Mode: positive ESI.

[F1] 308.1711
86.096 6 C5H12N+
110.071 36 C5H8N3+
121.040 6 C6H5N2O+
178.133 6 C10H16N3+
223.155 6 C11H19N4O+ loss of C3H3NO2
233.139 3
243.899 3
245.139 6 C13H17N4O+ loss of CH5NO2
251.149 19 C12H19N4O2+ loss of C2H3NO
262.167 5 C13H20N5O+ loss of CH2O2
262.988 3
290.161 100 C14H20N5O2+ loss of H2O
291.163 6
308.171 10 precursor
Annotation: Composition C14H22N5O3+; not identified further. Class: Carboxylic acids and derivatives. RT 2.3 min.

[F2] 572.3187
72.081 6 C4H10N+
79.984 3
110.071 100 C5H8N3+
143.118 4
164.118 6 C9H14N3+
166.061 4
209.139 33 C10H17N4O+
237.133 22 C10H21O6+
290.160 29
308.170 59 C14H22N5O3+
392.852 3
402.214 7
407.240 15 C19H31N6O4+
408.242 4
Annotation: Ion C28H42N7O6+, likely [M+H]+ of C28H41N7O6; structure open. Class: Polypeptides. RT 3.0 min.
Candidates for C28H41N7O6 [M+H]+, with the chance of each: 19% CC(N)C(=O)NC(C(=O)NC(Cc1cnc[nH]1)C(=O)NC(C(=O)NC(Cc1ccccc1)C(=O)O)C(C)C)C(C)C (in silico); 81% other

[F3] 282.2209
80.948 2
83.086 2 C6H11+
95.085 2 C7H11+
134.096 11 C9H12N+
139.042 2
167.051 2
210.127 3 C15H16N+ loss of C5H12
282.221 100 precursor
Annotation: Ion C20H28N+, likely [M+H]+ of C20H27N; structure open. RT 8.2 min.
Candidates for C20H27N [M+H]+, with the chance of each: 43% N-phenyl-4-(2,4,4-trimethylpentan-2-yl)aniline, CC(C)(C)CC(C)(C)c1ccc(Nc2ccccc2)cc1; 33% DBDPA, CC(C)(C)c1ccc(Nc2ccc(C(C)(C)C)cc2)cc1; 24% other

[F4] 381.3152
81.070 14 C6H9+
93.070 10 C7H9+
107.085 12 C8H11+
109.101 9 C8H13+
145.101 28 C11H13+
147.117 11 C11H15+
149.133 9 C11H17+
159.117 12 C12H15+
199.147 10 C15H19+
213.164 8 C16H21+
215.178 7
255.212 8
363.303 10 C27H39+ loss of H2O
381.315 100 precursor
Annotation: Composition C27H41O+; not identified further. Class: Steroids and steroid derivatives. RT 4.6 min.

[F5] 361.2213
129.018 100 C5H5O4+
133.065 8 C9H9O+
185.081 32 C9H13O4+
189.127 9 C13H17O+
263.093 7
Annotation: [M+H]+ of C18H32O7: Tributyl citrate, CCCCOC(=O)CC(O)(CC(=O)OCCCC)C(=O)OCCCC, or an isomer much like it. RT 7.3 min.
Candidates for C18H32O7 [M+H]+, with the chance of each: 48% Tributyl citrate, CCCCOC(=O)CC(O)(CC(=O)OCCCC)C(=O)OCCCC; 13% CCCCOC(=O)CC(O)(CC(=O)OCC(C)C)C(=O)OCCCC; 5% tris(2-methylpropyl) 2-hydroxypropane-1,2,3-tricarboxylate, CC(C)COC(=O)CC(O)(CC(=O)OCC(C)C)C(=O)OCC(C)C; 3% CCCCOC(=O)CC(O)(CC(=O)OCC(C)C)C(=O)OCC(C)C; 31% other

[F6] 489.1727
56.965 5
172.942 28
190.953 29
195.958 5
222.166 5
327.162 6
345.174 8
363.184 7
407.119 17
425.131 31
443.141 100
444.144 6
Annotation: No annotation. RT 4.2 min.

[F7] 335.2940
55.055 7 C4H7+
57.070 19 C4H9+
67.055 61 C5H7+
69.070 12 C5H9+
81.070 100 C6H9+
83.086 10 C6H11+
93.070 8 C7H9+
95.085 87 C7H11+
109.101 45 C8H13+
121.101 9 C9H13+
123.117 28 C9H15+
137.132 8 C10H17+
189.005 11
335.295 56 precursor
Annotation: Composition C22H39O2+; not identified further. RT 7.5 min.

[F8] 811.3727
83.060 4
86.096 3
110.071 100 C5H8N3+
159.092 30 C10H11N2+
160.095 3
165.077 9 C7H9N4O+
169.075 8 C11H9N2+
178.134 4 C10H16N3+
195.087 7
224.119 3
296.149 18 C15H22NO5+
306.118 12 C12H20NO8+
324.144 23
435.177 2
Annotation: Composition C37H51N10O11+; not identified further. RT 3.2 min.

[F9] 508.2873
86.096 9 C5H12N+
110.071 65 C5H8N3+
167.093 9 C7H11N4O+
179.093 8 C8H11N4O+
195.088 9 C8H11N4O2+
197.103 26 C8H13N4O2+
207.087 13
208.071 32 C9H10N3O3+
225.098 100 C9H13N4O3+
336.167 31 C15H22N5O4+
338.182 30 C15H24N5O4+
395.203 37 C17H27N6O5+
480.295 9
508.285 9 precursor
Annotation: Ion C23H38N7O6+, likely [M+H]+ of C23H37N7O6; structure open. RT 2.3 min.

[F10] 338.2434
83.061 2 C4H7N2+
93.044 1 C5H5N2+
95.060 6 C5H7N2+
95.085 2
109.101 2
110.071 55 C5H8N3+
112.087 6 C5H10N3+
156.077 18 C6H10N3O2+
223.237 1
277.228 2
292.238 47 C17H30N3O+ loss of CH2O2
294.253 5 C17H32N3O+ loss of CO2
320.223 7
338.243 100 precursor
Annotation: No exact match. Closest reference: a known compound, CCCCCCCCC(C)NC(Cc1cnc[nH]1)C(=O)O ([M+H]+ 296.2333), shifted by +42.0106 (+C2H2O). Likely C18H31N3O3, observed as [M+H]+. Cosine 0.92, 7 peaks. RT 3.7 min.

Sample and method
Species: Homo sapiens
Acquired on: Q Exactive
Method: C18 positive mode Q Exactive
Sampling clock time: 17:20
Clinical group: sleep deprivation
Extract: methanol-water (4:1)
Time: Visit1
Material: blood plasma
Dataset: ONR Primary - Human-Plasma
